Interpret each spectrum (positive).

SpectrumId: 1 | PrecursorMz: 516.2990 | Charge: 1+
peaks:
86.0965 [11.6] C5H12N+
126.0217 [100.0] C2H8NO3S+
133.1012 [13.9] C10H13+
145.1014 [11.6] C11H13+
147.1187 [13.0]
159.1173 [34.0] C12H15+
161.1333 [21.7] C12H17+
171.1153 [16.7]
175.1493 [14.3] C13H19+
208.0646 [23.8] C7H14NO4S+
213.1632 [14.1] C16H21+
319.2429 [27.1]
337.2517 [58.6] C24H33O+
338.2576 [14.8]
355.2637 [28.6]
462.2664 [61.9] C26H40NO4S+
463.2741 [17.7] C23H43O7S+
480.2769 [29.2] C26H42NO5S+
ID: Ion C26H46NO7S+, likely [M+H]+ of C26H45NO7S; structure open. (p = 0.96). tR 284 s.
Ranked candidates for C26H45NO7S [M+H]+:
- taurohyocholic acid, CC(CCC(=O)NCCS(=O)(=O)O)C1CCC2C3C(O)C(O)C4CC(O)CCC4(C)C3CCC12C 30%
- CC(CCC(=O)NCCS(=O)(=O)O)C1CCC2C3(O)CCC4CC(O)CCC4(C)C3CC(O)C12C 5%
- CC(CCC(=O)NCCS(=O)(=O)O)C1CCC2C3CC(O)C4CC(O)CCC4(C)C3CC(O)C12C 3%
- other 62%

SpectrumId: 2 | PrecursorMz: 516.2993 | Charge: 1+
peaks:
126.0222 [100.0] C2H8NO3S+
147.1179 [8.3] C11H15+
159.1174 [18.7] C12H15+
161.1327 [18.9] C12H17+
173.1336 [8.3] C13H17+
175.1485 [7.4] C13H19+
199.1486 [11.1] C15H19+
208.0658 [13.4] C7H14NO4S+ from *C(C)CCC(=O)NCCS(=O)(=O)O
309.2580 [7.3] C23H33+
319.2431 [18.0]
337.2529 [47.7] C24H33O+
338.2559 [13.0]
355.2643 [25.8]
356.2665 [9.4]
462.2675 [34.9] C26H40NO4S+
463.2713 [14.2]
480.2779 [21.1] C26H42NO5S+
481.2821 [7.6]
ID: Putatively taurohyocholic acid (C26H45NO7S, [M+H]+): C12CCC(C(C)CCC(=O)NCCS(=O)(=O)O)C1(C)CCC1C2C(O)C(O)C2CC(O)CCC21C. tR 288 s.

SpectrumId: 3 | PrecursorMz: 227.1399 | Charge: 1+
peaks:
68.9962 [3.4]
69.0346 [2.5]
86.0601 [5.4] C4H8NO+
97.0284 [97.0] C5H5O2+
98.0313 [5.0]
114.0546 [29.1] C5H8NO2+
129.0663 [14.2] C5H9N2O2+
132.0653 [2.9]
157.0613 [100.0] C6H9N2O3+
158.0644 [5.9]
ID: Ion C11H19N2O3+, likely [M+H]+ of C11H18N2O3; structure open. Likely class: Azolidines. (p = 1.00). tR 299 s.
Ranked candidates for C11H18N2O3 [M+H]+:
- pentobarbital, CCCC(C)C1(CC)C(=O)NC(=O)NC1=O 30%
- 5-ethyl-5-pentan-3-yl-1,3-diazinane-2,4,6-trione, CCC(CC)C1(CC)C(=O)NC(=O)NC1=O 6%
- Amobarbital, CCC1(CCC(C)C)C(=O)N=C(O)NC1=O 6%
- 5-ethyl-1-pentan-2-yl-1,3-diazinane-2,4,6-trione, CCCC(C)N1C(=O)NC(=O)C(CC)C1=O 5%
- other 53%

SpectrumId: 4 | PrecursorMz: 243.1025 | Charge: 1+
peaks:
79.0552 [8.0] C6H7+
95.0481 [7.8] C6H7O+ from *c1ccc(O)cc1
97.0278 [2.9]
103.0539 [4.9] C8H7+
105.0461 [6.6]
105.0700 [55.2] C8H9+
106.0749 [3.6]
107.0492 [24.7] C7H7O+ hydroxybenzyl
115.0528 [3.7]
123.0445 [47.3] C7H7O2+
124.0485 [2.8]
131.0480 [3.7]
133.0650 [100.0] C9H9O+
134.0678 [4.5]
137.0592 [5.7]
149.0585 [2.2] C9H9O2+ from *C1COc2cc(O)ccc2C1
157.0604 [3.6]
ID: Neutral formula C15H14O3 ([M+H]+); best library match Equol, SMILES c1cc(O)cc2c1CC(c1ccc(O)cc1)CO2. tR 307 s.

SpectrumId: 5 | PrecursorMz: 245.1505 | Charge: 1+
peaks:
69.0697 [33.6] C5H9+
86.0958 [8.4] C5H12N+
87.0187 [13.6] C2H3N2O2+
87.0813 [10.4] C5H11O+
97.0277 [19.4] C5H5O2+
105.0704 [6.0] C8H9+
111.1169 [28.5] C8H15+
114.0548 [12.2] C5H8NO2+
115.0387 [6.6] C5H7O3+
123.0452 [3.2]
129.0677 [4.5]
133.0642 [5.0] C9H9O+
138.1287 [4.9] C9H16N+
139.1123 [100.0] C9H15O+
140.1158 [4.9]
156.1394 [31.6] C9H18NO+
157.0598 [6.8] C6H9N2O3+
157.1216 [9.7] C9H17O2+
ID: Ion C11H21N2O4+, likely [M+H]+ of C11H20N2O4; structure open. Likely class: Carboxylic acids and derivatives. (p = 0.99). tR 311 s.
Ranked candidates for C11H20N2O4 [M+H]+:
- 2-(carbamoylcarbamoyl)-2-ethyl-3-methylhexanoic acid, CCCC(C)C(CC)(C(=O)O)C(=O)NC(N)=O 46%
- CCC(CC)C(CC)(C(=O)O)C(=O)NC(N)=O (in silico) 3%
- other 51%

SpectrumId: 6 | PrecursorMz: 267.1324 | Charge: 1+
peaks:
86.0592 [6.3] C4H8NO+
97.0289 [31.2] C5H5O2+
114.0550 [14.5] C5H8NO2+
129.0663 [14.0]
157.0618 [100.0]
158.0651 [6.2]
227.1417 [5.3]
250.1049 [9.4] C11H17NNaO4+
ID: Ion C11H20N2NaO4+, likely [M+Na]+ of C11H20N2O4; structure open. This ion alone may not settle the call. (p = 0.93). tR 311 s.

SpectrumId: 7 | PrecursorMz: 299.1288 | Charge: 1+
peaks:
91.0531 [4.7]
107.0491 [100.0] C7H7O+
121.0651 [7.2] C8H9O+
133.0647 [65.7] C9H9O+
134.0675 [6.5]
144.0556 [5.4]
145.0648 [37.6] C10H9O+
151.0748 [8.6]
161.0577 [6.1]
174.0682 [4.7]
220.0874 [5.7]
235.1159 [8.4]
245.0957 [8.6] C18H13O+
248.0826 [10.6]
250.1351 [6.9]
263.1067 [4.7] C18H15O2+
ID: [M+H]+ of C18H18O4. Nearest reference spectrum Enterolactone, O=C1OCC(Cc2cccc(O)c2)C1Cc1cccc(O)c1; the fit is partial, so an isomer is as likely. tR 313 s.

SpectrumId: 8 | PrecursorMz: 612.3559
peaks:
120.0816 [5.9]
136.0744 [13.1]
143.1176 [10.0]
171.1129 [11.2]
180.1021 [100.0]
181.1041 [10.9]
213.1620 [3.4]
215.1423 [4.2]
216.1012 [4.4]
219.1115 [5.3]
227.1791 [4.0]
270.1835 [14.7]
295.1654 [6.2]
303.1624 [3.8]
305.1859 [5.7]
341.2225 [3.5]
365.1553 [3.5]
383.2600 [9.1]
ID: No annotation. tR 321 s.

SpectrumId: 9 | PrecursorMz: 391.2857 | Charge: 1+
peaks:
109.1013 [12.2] C8H13+
119.0853 [16.2] C9H11+
121.1022 [11.4] C9H13+
133.1008 [18.5] C10H13+
135.1171 [18.8] C10H15+
145.1017 [17.1] C11H13+
147.1169 [29.6] C11H15+
149.1329 [13.1] C11H17+
159.1177 [58.3] C12H15+
161.1332 [32.6] C12H17+
173.1332 [21.8] C13H17+
177.1276 [12.4] C12H17O+
195.1382 [15.1] C12H19O2+
199.1487 [13.6] C15H19+
213.1649 [15.5] C16H21+
337.2537 [18.3] C24H33O+
355.2634 [100.0] C24H35O2+
356.2670 [21.3]
ID: Ion C24H39O4+, likely [M+H]+ of C24H38O4; structure open. (p = 0.81). tR 326 s.
Ranked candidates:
- CC(CCC(=O)O)C1CCC2C3CC(=O)C4CC(O)CCC4(C)C3CCC12C as [M+H]+ 16%
- 3beta,7beta-Dihydroxychol-5-en-24-oic Acid, CC(CCC(=O)O)C1CCC2C3C(O)C=C4CC(O)CCC4(C)C3CCC12C as [M+H]+ 6%
- Muricholic acid, CC(CCC(=O)O)C1CCC2C3C(O)C(O)C4CC(O)CCC4(C)C3CCC12C as [M+H-H2O]+ 4%
- 12alpha-hydroxy-3-oxo-5beta-cholan-24-oate, CC(CCC(=O)O)C1CCC2C3CCC4CC(=O)CCC4(C)C3CC(O)C12C as [M+H]+ 4%
- other 70%

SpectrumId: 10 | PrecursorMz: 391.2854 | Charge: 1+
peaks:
107.0858 [13.3] C8H11+
119.0855 [14.5] C9H11+
121.1018 [11.3] C9H13+
133.1011 [22.7] C10H13+
135.1172 [20.6] C10H15+
145.1019 [17.8] C11H13+
147.1170 [29.2] C11H15+
149.1333 [12.2] C11H17+
159.1174 [55.2] C12H15+
161.1329 [31.1] C12H17+
173.1336 [19.2] C13H17+
177.1283 [11.8] C12H17O+
195.1386 [12.8] C12H19O2+
199.1485 [18.9] C15H19+
213.1647 [14.5] C16H21+
337.2534 [25.7] C24H33O+
355.2636 [100.0] C24H35O2+
356.2675 [23.9]
ID: Ion C24H39O4+, likely [M+H]+ of C24H38O4; structure open. (p = 0.81). tR 328 s.
Ranked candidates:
- CC(CCC(=O)O)C1CCC2C3CC(=O)C4CC(O)CCC4(C)C3CCC12C as [M+H]+ 16%
- 3beta,7beta-Dihydroxychol-5-en-24-oic Acid, CC(CCC(=O)O)C1CCC2C3C(O)C=C4CC(O)CCC4(C)C3CCC12C as [M+H]+ 6%
- Muricholic acid, CC(CCC(=O)O)C1CCC2C3C(O)C(O)C4CC(O)CCC4(C)C3CCC12C as [M+H-H2O]+ 4%
- 12alpha-hydroxy-3-oxo-5beta-cholan-24-oate, CC(CCC(=O)O)C1CCC2C3CCC4CC(=O)CCC4(C)C3CC(O)C12C as [M+H]+ 4%
- other 70%

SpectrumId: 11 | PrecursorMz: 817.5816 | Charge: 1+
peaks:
159.1171 [5.1] C12H15+
161.1330 [2.1]
313.2164 [2.5]
337.2531 [10.4] C24H33O+
338.2564 [2.7]
343.2648 [2.4]
355.2639 [100.0] C24H35O2+
356.2672 [28.6]
357.2701 [3.6]
373.2746 [65.3] C24H37O3+
374.2775 [17.9]
375.2799 [2.2]
391.2851 [3.1]
ID: Ion formula C48H81O10+; adduct and structure open. Likely class: Steroids and steroid derivatives. (p = 1.00). tR 328 s.
Ranked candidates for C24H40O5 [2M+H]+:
- cholic acid, CC(CCC(=O)O)C1CCC2C3C(O)CC4CC(O)CCC4(C)C3CC(O)C12C 30%
- other 70%

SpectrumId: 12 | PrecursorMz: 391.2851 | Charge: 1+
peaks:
109.1008 [14.7] C8H13+
119.0857 [16.9] C9H11+
121.1008 [19.1] C9H13+
133.1015 [29.2] C10H13+
135.1170 [27.8] C10H15+
145.1012 [20.0] C11H13+
147.1167 [42.4] C11H15+
149.1331 [16.1] C11H17+
159.1177 [56.7] C12H15+
161.1332 [27.8] C12H17+
173.1327 [25.7] C13H17+
177.1276 [15.9] C12H17O+
195.1375 [17.7] C12H19O2+
199.1490 [21.8] C15H19+
213.1642 [18.3] C16H21+
337.2537 [22.1] C24H33O+
355.2632 [100.0] C24H35O2+
356.2660 [23.6]
ID: Ion C24H39O4+, likely [M+H]+ of C24H38O4; structure open. (p = 0.81). tR 329 s.
Ranked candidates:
- CC(CCC(=O)O)C1CCC2C3CC(=O)C4CC(O)CCC4(C)C3CCC12C as [M+H]+ 16%
- 3beta,7beta-Dihydroxychol-5-en-24-oic Acid, CC(CCC(=O)O)C1CCC2C3C(O)C=C4CC(O)CCC4(C)C3CCC12C as [M+H]+ 6%
- Muricholic acid, CC(CCC(=O)O)C1CCC2C3C(O)C(O)C4CC(O)CCC4(C)C3CCC12C as [M+H-H2O]+ 4%
- 12alpha-hydroxy-3-oxo-5beta-cholan-24-oate, CC(CCC(=O)O)C1CCC2C3CCC4CC(=O)CCC4(C)C3CC(O)C12C as [M+H]+ 4%
- other 70%

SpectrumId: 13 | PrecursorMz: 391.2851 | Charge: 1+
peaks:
105.0698 [17.3] C8H9+
107.0856 [11.6] C8H11+
121.1017 [11.5] C9H13+
131.0857 [10.9] C10H11+
133.1013 [23.8] C10H13+
135.1168 [15.2] C10H15+
145.1016 [20.6] C11H13+
147.1172 [23.7] C11H15+
159.1174 [66.6] C12H15+
161.1330 [21.9] C12H17+
173.1334 [16.8] C13H17+
195.1384 [11.7] C12H19O2+
199.1493 [17.8] C15H19+
213.1643 [13.8] C16H21+
337.2535 [23.6] C24H33O+
355.2642 [100.0] C24H35O2+
356.2682 [23.8]
373.2738 [17.9] C24H37O3+
ID: Ion formula C24H39O4+; adduct and structure open. (p = 1.00). tR 335 s.

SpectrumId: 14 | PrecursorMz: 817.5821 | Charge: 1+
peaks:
159.1174 [5.3] C12H15+
161.1330 [2.6]
319.2428 [2.6]
337.2536 [13.9] C24H33O+
338.2558 [3.7]
343.2638 [2.5]
353.2475 [2.6]
355.2642 [100.0] C24H35O2+
356.2672 [27.8]
357.2702 [3.1]
371.2585 [2.1]
373.2747 [85.4] C24H37O3+
374.2783 [23.7]
375.2812 [2.9]
391.2855 [29.2] C24H39O4+
392.2885 [8.2]
ID: Ion formula C48H81O10+; adduct and structure open. Likely class: Steroids and steroid derivatives. (p = 1.00). tR 335 s.
Ranked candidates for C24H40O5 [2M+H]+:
- cholic acid, CC(CCC(=O)O)C1CCC2C3C(O)CC4CC(O)CCC4(C)C3CC(O)C12C 30%
- other 70%

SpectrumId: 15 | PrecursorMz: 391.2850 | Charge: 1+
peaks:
105.0700 [16.6] C8H9+
107.0856 [13.8] C8H11+
119.0854 [13.3] C9H11+
131.0852 [12.6] C10H11+
133.1013 [26.6] C10H13+
135.1169 [20.0] C10H15+
145.1017 [24.3] C11H13+
147.1173 [25.8] C11H15+
159.1175 [66.8] C12H15+
161.1331 [24.0] C12H17+
173.1328 [17.5] C13H17+
195.1383 [12.7] C12H19O2+
199.1494 [21.5] C15H19+
213.1642 [14.8] C16H21+
337.2531 [23.9] C24H33O+
355.2639 [100.0] C24H35O2+
356.2674 [23.1]
373.2750 [14.2] C24H37O3+
ID: Ion formula C24H39O4+; adduct and structure open. Likely class: Steroids and steroid derivatives. (p = 1.00). tR 337 s.

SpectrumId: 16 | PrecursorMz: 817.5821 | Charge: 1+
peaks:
159.1177 [5.2] C12H15+
161.1333 [2.6]
319.2419 [2.6]
337.2537 [14.5] C24H33O+
338.2574 [4.1]
343.2650 [2.7]
355.2641 [100.0] C24H35O2+
356.2672 [26.9]
357.2703 [3.2]
373.2744 [75.9] C24H37O3+
374.2782 [21.0]
375.2800 [2.6]
391.2851 [26.9] C24H39O4+
392.2883 [7.5]
ID: Ion formula C48H81O10+; adduct and structure open. (p = 1.00). tR 337 s.
Ranked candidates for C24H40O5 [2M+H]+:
- cholic acid, CC(CCC(=O)O)C1CCC2C3C(O)CC4CC(O)CCC4(C)C3CC(O)C12C 30%
- other 70%

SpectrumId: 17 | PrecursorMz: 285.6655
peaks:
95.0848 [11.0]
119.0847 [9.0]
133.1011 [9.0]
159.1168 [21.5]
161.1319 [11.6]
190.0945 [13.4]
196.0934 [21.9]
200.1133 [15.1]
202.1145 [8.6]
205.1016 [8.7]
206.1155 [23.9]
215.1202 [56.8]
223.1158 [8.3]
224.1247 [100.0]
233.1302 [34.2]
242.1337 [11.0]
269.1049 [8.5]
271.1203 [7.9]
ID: No annotation. tR 342 s.

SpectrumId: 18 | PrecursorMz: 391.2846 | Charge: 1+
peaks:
95.0853 [11.6] C7H11+
105.0694 [13.6] C8H9+
107.0854 [19.8] C8H11+
119.0849 [15.8] C9H11+
133.1010 [22.0] C10H13+
135.1179 [12.0] C10H15+
145.1010 [19.0] C11H13+
147.1172 [33.8] C11H15+
149.1310 [10.7]
159.1165 [30.4] C12H15+
161.1327 [21.1] C12H17+
211.1492 [12.0] C16H19+
213.1655 [33.8] C16H21+
259.1701 [11.8] C17H23O2+
337.2505 [11.6] C24H33O+
353.2488 [17.7]
355.2643 [100.0] C24H35O2+
356.2646 [20.4]
ID: Ion C24H39O4+, likely [M+H]+ of C24H38O4; structure open. (p = 0.78). tR 352 s.
Ranked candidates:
- CC(CCC(=O)O)C1CCC2C3CC(=O)C4CC(O)CCC4(C)C3CCC12C as [M+H]+ 16%
- 3beta,7beta-Dihydroxychol-5-en-24-oic Acid, CC(CCC(=O)O)C1CCC2C3C(O)C=C4CC(O)CCC4(C)C3CCC12C as [M+H]+ 6%
- Muricholic acid, CC(CCC(=O)O)C1CCC2C3C(O)C(O)C4CC(O)CCC4(C)C3CCC12C as [M+H-H2O]+ 4%
- 12alpha-hydroxy-3-oxo-5beta-cholan-24-oate, CC(CCC(=O)O)C1CCC2C3CCC4CC(=O)CCC4(C)C3CC(O)C12C as [M+H]+ 4%
- other 70%

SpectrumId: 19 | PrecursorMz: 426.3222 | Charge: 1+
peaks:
121.0999 [5.4] C9H13+
145.1015 [4.3] C11H13+
175.1509 [3.9]
199.1443 [4.3]
213.1636 [7.2] C16H21+
227.1822 [4.5]
245.1538 [6.2]
255.2040 [3.9]
259.1689 [3.7]
261.1786 [4.6]
337.2559 [9.5] C24H33O+
353.2537 [4.5]
355.2630 [100.0] C24H35O2+
356.2689 [20.5]
357.2661 [4.7]
371.2585 [5.0]
373.2761 [7.9] C24H37O3+
374.2711 [5.3] C23H36NO3+
ID: [M+NH4]+ of C24H40O5: cholic acid, CC(CCC(=O)O)C1CCC2C3C(O)CC4CC(O)CCC4(C)C3CC(O)C12C, or an isomer much like it. Likely class: Steroids and steroid derivatives. (p = 0.96). tR 352 s.
Ranked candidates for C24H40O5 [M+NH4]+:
- cholic acid, CC(CCC(=O)O)C1CCC2C3C(O)CC4CC(O)CCC4(C)C3CC(O)C12C 44%
- Muricholic acid, CC(CCC(=O)O)C1CCC2C3C(O)C(O)C4CC(O)CCC4(C)C3CCC12C 10%
- CC(CCC(=O)O)C1C(O)CC2C3C(O)CC4CCCCC4(C)C3CC(O)C21C 7%
- CC(CCC(=O)O)C1CC(O)C2C3CCC4CC(O)CCC4(C)C3C(O)CC12C 5%
- 1,3,12-Trihydroxycholan-24-oic acid, CC(CCC(=O)O)C1CCC2C3CCC4CC(O)CC(O)C4(C)C3CC(O)C12C 4%
- other 30%

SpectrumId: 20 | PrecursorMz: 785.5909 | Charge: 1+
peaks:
135.1174 [3.7]
161.1332 [6.9] C12H17+
175.1484 [2.7]
189.1654 [2.0]
221.1542 [3.9]
247.1698 [2.3]
275.2021 [3.2]
339.2690 [5.5] C24H35O+
355.2646 [9.4] C24H35O2+
356.2682 [3.4]
357.2796 [100.0] C24H37O2+
358.2828 [27.0]
359.2859 [3.5]
373.2747 [13.7] C24H37O3+
374.2784 [3.5]
375.2885 [2.9]
391.2848 [9.0] C24H39O4+
ID: Ion formula C48H81O8+; adduct and structure open. Likely class: Steroids and steroid derivatives. (p = 1.00). tR 365 s.
Ranked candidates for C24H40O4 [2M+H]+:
- Deoxycholic acid, CC(CCC(=O)O)C1CCC2C3CCC4CC(O)CCC4(C)C3CC(O)C12C 30%
- ChenoDeoxyCholic acid, CC(CCC(=O)O)C1CCC2C3C(O)CC4CC(O)CCC4(C)C3CCC12C 13%
- Hyodeoxycholic acid, CC(CCC(=O)O)C1CCC2C3CC(O)C4CC(O)CCC4(C)C3CCC12C 5%
- CC(CCC(=O)O)C1CCC2C3CCC4CC(O)CCC4(C)C3C(O)CC12C 4%
- 1beta,3alpha-Dihydroxy-5beta-cholan-24-oic Acid, CC(CCC(=O)O)C1CCC2C3CCC4CC(O)CC(O)C4(C)C3CCC12C 3%
- other 45%

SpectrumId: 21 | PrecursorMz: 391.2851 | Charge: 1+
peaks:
105.0699 [16.1] C8H9+
107.0856 [10.5] C8H11+
121.1020 [9.9] C9H13+
131.0857 [13.5] C10H11+
133.1011 [30.5] C10H13+
135.1172 [15.6] C10H15+
145.1016 [20.3] C11H13+
147.1171 [18.7] C11H15+
159.1176 [69.7] C12H15+
161.1331 [21.2] C12H17+
173.1330 [15.8] C13H17+
195.1375 [12.8] C12H19O2+
199.1492 [19.0] C15H19+
213.1646 [18.1] C16H21+
337.2529 [18.5] C24H33O+
355.2642 [100.0] C24H35O2+
356.2676 [23.9]
373.2738 [22.2] C24H37O3+
ID: Ion formula C24H39O4+; adduct and structure open. May be an in-source fragment. (p = 1.00). tR 366 s.

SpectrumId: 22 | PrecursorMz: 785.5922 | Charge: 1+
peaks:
135.1173 [2.7]
161.1337 [6.0] C12H17+
175.1492 [2.8]
195.1387 [2.4]
215.1794 [2.5]
221.1531 [3.1]
275.2024 [3.1]
337.2542 [2.8]
339.2681 [5.5] C24H35O+
355.2645 [18.6] C24H35O2+
356.2667 [5.8]
357.2793 [100.0] C24H37O2+
358.2830 [29.9]
359.2850 [3.7]
373.2742 [20.2] C24H37O3+
374.2768 [6.3]
391.2858 [17.1] C24H39O4+
392.2876 [5.7]
ID: Ion formula C48H81O8+; adduct and structure open. (p = 1.00). tR 367 s.
Ranked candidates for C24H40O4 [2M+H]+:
- Deoxycholic acid, CC(CCC(=O)O)C1CCC2C3CCC4CC(O)CCC4(C)C3CC(O)C12C 30%
- ChenoDeoxyCholic acid, CC(CCC(=O)O)C1CCC2C3C(O)CC4CC(O)CCC4(C)C3CCC12C 13%
- Hyodeoxycholic acid, CC(CCC(=O)O)C1CCC2C3CC(O)C4CC(O)CCC4(C)C3CCC12C 5%
- CC(CCC(=O)O)C1CCC2C3CCC4CC(O)CCC4(C)C3C(O)CC12C 4%
- 1beta,3alpha-Dihydroxy-5beta-cholan-24-oic Acid, CC(CCC(=O)O)C1CCC2C3CCC4CC(O)CC(O)C4(C)C3CCC12C 3%
- other 45%

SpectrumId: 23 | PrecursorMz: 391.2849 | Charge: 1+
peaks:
105.0697 [25.6] C8H9+
121.1009 [12.6] C9H13+
131.0856 [13.8] C10H11+
133.1012 [32.4] C10H13+
135.1171 [22.7] C10H15+
145.1013 [23.8] C11H13+
147.1171 [24.2] C11H15+
159.1174 [76.0] C12H15+
161.1324 [19.3] C12H17+
173.1331 [18.4] C13H17+
177.1280 [12.7] C12H17O+
195.1382 [12.6] C12H19O2+
199.1482 [19.6] C15H19+
213.1635 [15.4] C16H21+
337.2532 [22.3] C24H33O+
355.2640 [100.0] C24H35O2+
356.2663 [17.4]
373.2726 [22.7] C24H37O3+
ID: Ion formula C24H39O4+; adduct and structure open. Likely class: Steroids and steroid derivatives. May be an in-source fragment. (p = 1.00). tR 368 s.

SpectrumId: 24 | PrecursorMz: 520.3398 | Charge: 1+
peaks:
86.0963 [4.8] C5H12N+
104.1072 [26.2] C5H14NO+
124.9997 [5.7] C2H6O4P+
184.0739 [100.0] C5H15NO4P+
185.0768 [7.4]
258.1122 [2.9]
337.2734 [2.3]
502.3304 [4.1] C26H49NO6P+
520.3414 [17.5] C26H51NO7P+ precursor
ID: [M+H]+ of LPC 18:2, C26H50NO7P (rule-based lipid annotation). tR 411 s.

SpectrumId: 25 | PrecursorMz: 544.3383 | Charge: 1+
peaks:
86.0964 [5.4] C5H12N+
104.1075 [26.3] C5H14NO+
125.0001 [8.2] C2H6O4P+
184.0740 [100.0] C5H15NO4P+
185.0748 [4.5]
258.1117 [4.6]
483.2496 [13.4]
484.2508 [2.7]
526.3262 [3.6]
542.3209 [3.3]
544.3400 [20.1] C28H51NO7P+ precursor
ID: [M+H]+ of LPC 20:4, C28H50NO7P (rule-based lipid annotation). tR 411 s.

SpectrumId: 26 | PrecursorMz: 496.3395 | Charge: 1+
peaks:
86.0961 [3.8]
104.1094 [4.0]
184.0736 [100.0] C5H15NO4P+
185.0752 [10.3]
ID: Ion formula C24H51NO7P+; adduct and structure open. (p = 0.99). tR 416 s.

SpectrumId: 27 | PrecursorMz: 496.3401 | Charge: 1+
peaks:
86.0949 [3.6]
104.1070 [27.1] C5H14NO+
105.1089 [2.1]
125.0011 [8.1] C2H6O4P+
184.0739 [100.0] C5H15NO4P+
185.0762 [6.6]
258.1136 [3.3]
313.2751 [4.4] C19H37O3+
478.3344 [4.0]
496.3400 [18.4] C24H51NO7P+ precursor
ID: [M+H]+ of LPC 16:0, C24H50NO7P (rule-based lipid annotation). tR 422 s.

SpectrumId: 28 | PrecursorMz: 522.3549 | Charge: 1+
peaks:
86.0964 [4.6] C5H12N+
104.1070 [22.1] C5H14NO+
125.0004 [3.8]
166.0618 [2.3]
184.0735 [100.0] C5H15NO4P+
185.0778 [6.0]
269.0828 [3.0]
339.2927 [4.1]
340.2975 [2.0]
504.3380 [4.5]
520.3381 [2.3]
522.3544 [18.7] C26H53NO7P+ precursor
ID: Fragments are those of a lysophosphatidylcholine. Mass fits LPC 18:1, C26H52NO7P, as [M+H]+. tR 429 s.

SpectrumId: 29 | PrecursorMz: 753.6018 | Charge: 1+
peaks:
135.1170 [5.2] C10H15+
149.1323 [12.6] C11H17+
163.1485 [8.5] C12H19+
177.1643 [7.3] C13H21+
181.1230 [6.1] C11H17O2+
191.1793 [5.0] C14H23+
195.1387 [13.9] C12H19O2+
209.1540 [5.9] C13H21O2+
245.2280 [4.5] C18H29+
249.1858 [10.8] C16H25O2+
263.2009 [8.1] C17H27O2+
277.2172 [5.9] C18H29O2+
323.2735 [12.4] C24H35+
324.2752 [4.4]
341.2848 [19.3] C24H37O+
342.2877 [4.7]
359.2953 [100.0] C24H39O2+
360.2983 [29.9]
ID: Ion formula C48H81O6+; adduct and structure open. Likely class: Steroids and steroid derivatives. (p = 1.00). tR 447 s.

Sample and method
Organism: Rattus norvegicus
Acquired on: impact
Method: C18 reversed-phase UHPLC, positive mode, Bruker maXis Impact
Material: cecal content
Repository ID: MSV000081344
